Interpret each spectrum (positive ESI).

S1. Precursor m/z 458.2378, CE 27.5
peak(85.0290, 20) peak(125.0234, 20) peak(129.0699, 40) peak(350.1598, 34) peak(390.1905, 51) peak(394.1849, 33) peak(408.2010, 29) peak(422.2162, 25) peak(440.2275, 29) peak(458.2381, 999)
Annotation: Ion formula probably C22H36NO9+.
Assigned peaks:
  m/z 85.0290 C4H5O2+
  m/z 125.0234 C6H5O3+
  m/z 129.0699 C10H9+
  m/z 390.1905 C21H28NO6+ loss of CH8O3
  m/z 394.1849 C20H28NO7+ loss of C2H8O2
  m/z 408.2010 C21H30NO7+ loss of CH6O2
  m/z 422.2162 C22H32NO7+ loss of 2 H2O
  m/z 440.2275 C22H34NO8+ loss of H2O
  m/z 458.2381 precursor

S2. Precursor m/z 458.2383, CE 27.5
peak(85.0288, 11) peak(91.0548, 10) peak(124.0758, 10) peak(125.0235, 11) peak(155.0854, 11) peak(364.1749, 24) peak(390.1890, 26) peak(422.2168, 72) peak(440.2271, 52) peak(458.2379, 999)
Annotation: The ion is C22H36NO9+.
Assigned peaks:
  m/z 85.0288 C4H5O2+
  m/z 91.0548 C7H7+
  m/z 124.0758 C7H10NO+
  m/z 125.0235 C6H5O3+
  m/z 155.0854 C12H11+
  m/z 364.1749 C19H26NO6+ loss of C3H10O3
  m/z 390.1890 C18H30O9+•
  m/z 422.2168 C22H32NO7+ loss of 2 H2O
  m/z 440.2271 C22H34NO8+ loss of H2O
  m/z 458.2379 precursor

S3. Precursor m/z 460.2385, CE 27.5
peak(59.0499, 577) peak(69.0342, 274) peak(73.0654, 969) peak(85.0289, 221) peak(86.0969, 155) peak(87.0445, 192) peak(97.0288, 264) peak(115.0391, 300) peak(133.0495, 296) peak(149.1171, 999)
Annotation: C18H38NO12+; most likely C18H34O12 as [M+NH4]+. No structure assigned.
Assigned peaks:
  m/z 59.0499 C3H7O+
  m/z 69.0342 C4H5O+
  m/z 73.0654 C4H9O+
  m/z 85.0289 C4H5O2+
  m/z 87.0445 C4H7O2+
  m/z 97.0288 C5H5O2+
  m/z 115.0391 C5H7O3+
  m/z 133.0495 C5H9O4+
  m/z 149.1171 C7H17O3+

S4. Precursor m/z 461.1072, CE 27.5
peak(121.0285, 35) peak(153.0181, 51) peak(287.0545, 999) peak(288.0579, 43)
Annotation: The ion is C22H21O11+.
Assigned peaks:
  m/z 153.0181 C7H5O4+
  m/z 287.0545 C15H11O6+

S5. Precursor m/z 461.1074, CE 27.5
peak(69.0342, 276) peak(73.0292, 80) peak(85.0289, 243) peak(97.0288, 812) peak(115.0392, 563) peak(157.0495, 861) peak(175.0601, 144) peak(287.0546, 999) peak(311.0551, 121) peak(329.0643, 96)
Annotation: C22H21O11+; most likely C22H20O11 as [M+H]+. No structure assigned. Likely class: Flavonoids.
Assigned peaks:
  m/z 69.0342 C4H5O+
  m/z 73.0292 C3H5O2+
  m/z 85.0289 C4H5O2+
  m/z 97.0288 C5H5O2+
  m/z 115.0392 C5H7O3+
  m/z 157.0495 C7H9O4+
  m/z 175.0601 C7H11O5+
  m/z 287.0546 C15H11O6+
  m/z 311.0551 C17H11O6+
Ranked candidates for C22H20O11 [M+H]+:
  CC(=O)OC1C(Oc2c(-c3ccc(O)cc3)oc3cc(O)cc(O)c3c2=O)OC(CO)C1O (in silico): 6%
  CC(=O)OC1C(Oc2c(-c3ccc(O)cc3)oc3cc(O)cc(O)c3c2=O)OCC(O)C1O (in silico): 4%
  5'-O-Acetyljuglanin, CC(=O)OCC1OC(Oc2c(-c3ccc(O)cc3)oc3cc(O)cc(O)c3c2=O)C(O)C1O: 4%
  none of these: 86%

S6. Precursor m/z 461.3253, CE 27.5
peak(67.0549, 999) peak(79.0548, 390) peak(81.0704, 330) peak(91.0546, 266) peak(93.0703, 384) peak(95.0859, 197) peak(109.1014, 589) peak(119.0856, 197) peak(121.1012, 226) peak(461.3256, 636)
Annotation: The ion is C28H45O5+.
Assigned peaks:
  m/z 67.0549 C5H7+
  m/z 79.0548 C6H7+
  m/z 81.0704 C6H9+
  m/z 91.0546 C7H7+
  m/z 93.0703 C7H9+
  m/z 95.0859 C7H11+
  m/z 109.1014 C8H13+
  m/z 119.0856 C9H11+
  m/z 121.1012 C9H13+
  m/z 461.3256 precursor

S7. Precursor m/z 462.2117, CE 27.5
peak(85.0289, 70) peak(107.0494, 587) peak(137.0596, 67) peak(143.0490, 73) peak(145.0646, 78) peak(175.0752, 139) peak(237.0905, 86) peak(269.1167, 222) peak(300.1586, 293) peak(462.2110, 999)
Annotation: C24H32NO8+; most likely C24H31NO8 as [M+H]+. No structure assigned. Likely class: Isoquinolines and derivatives.
Assigned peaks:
  m/z 85.0289 C4H5O2+
  m/z 107.0494 C7H7O+
  m/z 137.0596 C8H9O2+
  m/z 143.0490 C10H7O+
  m/z 145.0646 C10H9O+
  m/z 175.0752 C11H11O2+
  m/z 237.0905 C16H13O2+
  m/z 269.1167 C17H17O3+
  m/z 300.1586 C18H22NO3+
  m/z 462.2110 precursor

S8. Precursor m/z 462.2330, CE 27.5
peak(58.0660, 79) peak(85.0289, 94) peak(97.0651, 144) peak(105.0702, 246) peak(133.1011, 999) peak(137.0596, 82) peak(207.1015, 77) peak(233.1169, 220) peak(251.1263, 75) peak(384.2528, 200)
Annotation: C21H36NO10+; most likely C21H32O10 as [M+NH4]+. No structure assigned.
Assigned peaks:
  m/z 85.0289 C4H5O2+
  m/z 97.0651 C6H9O+
  m/z 105.0702 C8H9+
  m/z 133.1011 C10H13+
  m/z 137.0596 C8H9O2+
  m/z 207.1015 C12H15O3+
  m/z 233.1169 C14H17O3+
Ranked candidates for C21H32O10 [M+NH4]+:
  CC(C)c1ccc(COC2OC(COC3OCC(O)C(O)C3O)C(O)C(O)C2O)cc1: 18%
  none of these: 82%

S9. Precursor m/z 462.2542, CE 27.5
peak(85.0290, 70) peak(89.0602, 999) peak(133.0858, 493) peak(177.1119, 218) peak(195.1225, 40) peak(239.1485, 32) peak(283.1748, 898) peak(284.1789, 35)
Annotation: C18H40NO12+; most likely C18H36O12 as [M+NH4]+. No structure assigned. Likely class: Organooxygen compounds.
Assigned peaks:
  m/z 85.0290 C4H5O2+
  m/z 89.0602 C4H9O2+
  m/z 133.0858 C6H13O3+
  m/z 177.1119 C8H17O4+
  m/z 195.1225 C8H19O5+
  m/z 283.1748 C12H27O7+
Ranked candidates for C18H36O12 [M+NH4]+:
  OCCOCCOCCOCCOCCOCCOC1OC(CO)C(O)C(O)C1O (in silico): 20%
  none of these: 80%

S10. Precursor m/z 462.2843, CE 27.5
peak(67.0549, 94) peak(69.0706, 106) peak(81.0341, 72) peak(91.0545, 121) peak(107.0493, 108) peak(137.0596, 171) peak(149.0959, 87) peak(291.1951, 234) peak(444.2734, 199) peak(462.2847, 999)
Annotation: The ion is C26H40NO6+.
Assigned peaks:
  m/z 67.0549 C5H7+
  m/z 69.0706 C5H9+
  m/z 81.0341 C5H5O+
  m/z 91.0545 C7H7+
  m/z 107.0493 C7H7O+
  m/z 137.0596 C8H9O2+
  m/z 149.0959 C10H13O+
  m/z 291.1951 C18H27O3+
  m/z 444.2734 C26H38NO5+ loss of H2O
  m/z 462.2847 precursor

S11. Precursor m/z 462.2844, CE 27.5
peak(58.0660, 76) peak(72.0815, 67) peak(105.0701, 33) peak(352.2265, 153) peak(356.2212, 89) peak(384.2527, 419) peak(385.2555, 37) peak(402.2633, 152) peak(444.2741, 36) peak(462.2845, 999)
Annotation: The ion is C26H40NO6+.
Assigned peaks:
  m/z 58.0660 C3H8N+
  m/z 72.0815 C4H10N+
  m/z 105.0701 C8H9+
  m/z 352.2265 C23H30NO2+
  m/z 356.2212 C22H30NO3+
  m/z 384.2527 C24H34NO3+ loss of C2H6O3
  m/z 402.2633 C24H36NO4+ loss of C2H4O2
  m/z 444.2741 C26H38NO5+ loss of H2O
  m/z 462.2845 precursor

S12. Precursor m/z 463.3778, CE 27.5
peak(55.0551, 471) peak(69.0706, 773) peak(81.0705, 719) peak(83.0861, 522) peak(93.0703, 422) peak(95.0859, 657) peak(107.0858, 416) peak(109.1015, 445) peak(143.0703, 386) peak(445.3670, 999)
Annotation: C29H51O4+; most likely C29H50O4 as [M+H]+. No structure assigned.
Assigned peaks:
  m/z 55.0551 C4H7+
  m/z 69.0706 C5H9+
  m/z 81.0705 C6H9+
  m/z 83.0861 C6H11+
  m/z 93.0703 C7H9+
  m/z 95.0859 C7H11+
  m/z 107.0858 C8H11+
  m/z 109.1015 C8H13+
  m/z 143.0703 C7H11O3+
  m/z 445.3670 C29H49O3+ loss of H2O
Ranked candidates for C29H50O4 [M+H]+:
  CCC(CCC(C)C1CCC2C3COC(=O)C4CC(O)C(O)CC4(C)C3CCC12C)C(C)C: 29%
  none of these: 71%

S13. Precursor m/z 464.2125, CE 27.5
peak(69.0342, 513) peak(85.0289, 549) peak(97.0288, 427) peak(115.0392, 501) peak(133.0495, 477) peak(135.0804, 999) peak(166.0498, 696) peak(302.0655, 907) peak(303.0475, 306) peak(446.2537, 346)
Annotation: The ion is C20H34NO11+.
Assigned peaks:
  m/z 69.0342 C4H5O+
  m/z 85.0289 C4H5O2+
  m/z 97.0288 C5H5O2+
  m/z 115.0392 C5H7O3+
  m/z 133.0495 C5H9O4+
  m/z 135.0804 C9H11O+
  m/z 166.0498 C8H8NO3+

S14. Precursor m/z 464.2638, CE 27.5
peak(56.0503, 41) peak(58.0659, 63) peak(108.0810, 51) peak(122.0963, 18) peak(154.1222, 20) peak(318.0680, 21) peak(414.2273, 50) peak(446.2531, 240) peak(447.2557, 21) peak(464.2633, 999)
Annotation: C25H38NO7+; most likely C25H37NO7 as [M+H]+. No structure assigned. Likely class: Prenol lipids.
Assigned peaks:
  m/z 56.0503 C3H6N+
  m/z 58.0659 C3H8N+
  m/z 108.0810 C7H10N+
  m/z 122.0963 C8H12N+
  m/z 154.1222 C9H16NO+
  m/z 414.2273 C24H32NO5+ loss of CH6O2
  m/z 446.2531 C25H36NO6+ loss of H2O
  m/z 464.2633 precursor
Ranked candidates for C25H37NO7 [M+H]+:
  CCN1CC2(COC)CCC(O)C34C2C(=O)C2(OCOC2C25CC(OC)C(CC23)C5OC)C14: 17%
  none of these: 83%

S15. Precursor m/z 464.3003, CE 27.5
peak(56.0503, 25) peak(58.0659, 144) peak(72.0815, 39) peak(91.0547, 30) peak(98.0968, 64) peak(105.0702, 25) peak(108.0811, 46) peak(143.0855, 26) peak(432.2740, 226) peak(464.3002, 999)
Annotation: C26H42NO6+; most likely C26H41NO6 as [M+H]+. No structure assigned. Likely class: Prenol lipids.
Assigned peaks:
  m/z 56.0503 C3H6N+
  m/z 58.0659 C3H8N+
  m/z 72.0815 C4H10N+
  m/z 91.0547 C7H7+
  m/z 98.0968 C6H12N+
  m/z 105.0702 C8H9+
  m/z 108.0811 C7H10N+
  m/z 143.0855 C11H11+
  m/z 432.2740 C25H38NO5+ loss of CH4O
  m/z 464.3002 precursor

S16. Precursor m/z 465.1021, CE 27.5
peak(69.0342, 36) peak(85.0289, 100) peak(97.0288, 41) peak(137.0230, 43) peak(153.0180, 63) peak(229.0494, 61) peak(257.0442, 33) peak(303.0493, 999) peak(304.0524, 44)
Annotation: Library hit: Hyperoside; C21H20O12; [M+H]+; O=c1c(OC2OC(CO)C(O)C(O)C2O)c(-c2ccc(O)c(O)c2)oc2cc(O)cc(O)c12. Could also be Isoquercitroside (O=c1c(OC2OC(C(O)CO)C(O)C2O)c(-c2ccc(O)c(O)c2)oc2cc(O)cc(O)c12).
Assigned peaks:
  m/z 69.0342 C4H5O+
  m/z 85.0289 C4H5O2+
  m/z 97.0288 C5H5O2+
  m/z 137.0230 C7H5O3+
  m/z 153.0180 C7H5O4+
  m/z 229.0494 C13H9O4+
  m/z 257.0442 C14H9O5+
  m/z 303.0493 C15H11O7+

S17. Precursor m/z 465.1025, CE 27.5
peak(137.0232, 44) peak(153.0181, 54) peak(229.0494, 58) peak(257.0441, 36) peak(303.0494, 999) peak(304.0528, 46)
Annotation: The ion is C21H21O12+. Likely class: Flavonoids.
Assigned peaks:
  m/z 137.0232 C7H5O3+
  m/z 153.0181 C7H5O4+
  m/z 229.0494 C13H9O4+
  m/z 303.0494 C15H11O7+

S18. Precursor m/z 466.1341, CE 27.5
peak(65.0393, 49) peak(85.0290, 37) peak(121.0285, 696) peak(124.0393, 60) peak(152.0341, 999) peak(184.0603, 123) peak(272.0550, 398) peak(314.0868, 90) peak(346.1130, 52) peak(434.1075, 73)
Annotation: The ion is C21H24NO11+.
Assigned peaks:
  m/z 65.0393 C5H5+
  m/z 121.0285 C7H5O2+
  m/z 124.0393 C6H6NO2+
  m/z 152.0341 C7H6NO3+
  m/z 184.0603 C8H10NO4+
  m/z 272.0550 C14H10NO5+
  m/z 314.0868 C13H16NO8+
  m/z 346.1130 C14H20NO9+
  m/z 434.1075 C20H20NO10+ loss of CH4O

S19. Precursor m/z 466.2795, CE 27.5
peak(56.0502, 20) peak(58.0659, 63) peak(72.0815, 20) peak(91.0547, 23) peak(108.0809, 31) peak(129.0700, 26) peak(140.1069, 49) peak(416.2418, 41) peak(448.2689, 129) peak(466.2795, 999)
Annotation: C25H40NO7+; most likely C25H39NO7 as [M+H]+. No structure assigned. Likely class: Prenol lipids.
Assigned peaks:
  m/z 56.0502 C3H6N+
  m/z 58.0659 C3H8N+
  m/z 72.0815 C4H10N+
  m/z 91.0547 C7H7+
  m/z 108.0809 C7H10N+
  m/z 129.0700 C10H9+
  m/z 140.1069 C8H14NO+
  m/z 416.2418 C24H34NO5+ loss of CH6O2
  m/z 448.2689 C25H38NO6+ loss of H2O
  m/z 466.2795 precursor

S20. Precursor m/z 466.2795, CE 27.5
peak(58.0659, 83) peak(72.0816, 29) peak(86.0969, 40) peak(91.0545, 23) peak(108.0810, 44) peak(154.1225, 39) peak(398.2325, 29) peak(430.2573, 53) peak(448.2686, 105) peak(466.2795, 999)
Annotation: C25H40NO7+; most likely C25H39NO7 as [M+H]+. No structure assigned. Likely class: Prenol lipids.
Assigned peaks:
  m/z 58.0659 C3H8N+
  m/z 72.0816 C4H10N+
  m/z 86.0969 C5H12N+
  m/z 91.0545 C7H7+
  m/z 108.0810 C7H10N+
  m/z 154.1225 C9H16NO+
  m/z 398.2325 C24H32NO4+ loss of CH8O3
  m/z 430.2573 C25H36NO5+ loss of 2 H2O
  m/z 448.2686 C25H38NO6+ loss of H2O
  m/z 466.2795 precursor

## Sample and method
Species named by the depositors: Aconitum carmichaelii
Acquired on: Q Exactive
Dataset: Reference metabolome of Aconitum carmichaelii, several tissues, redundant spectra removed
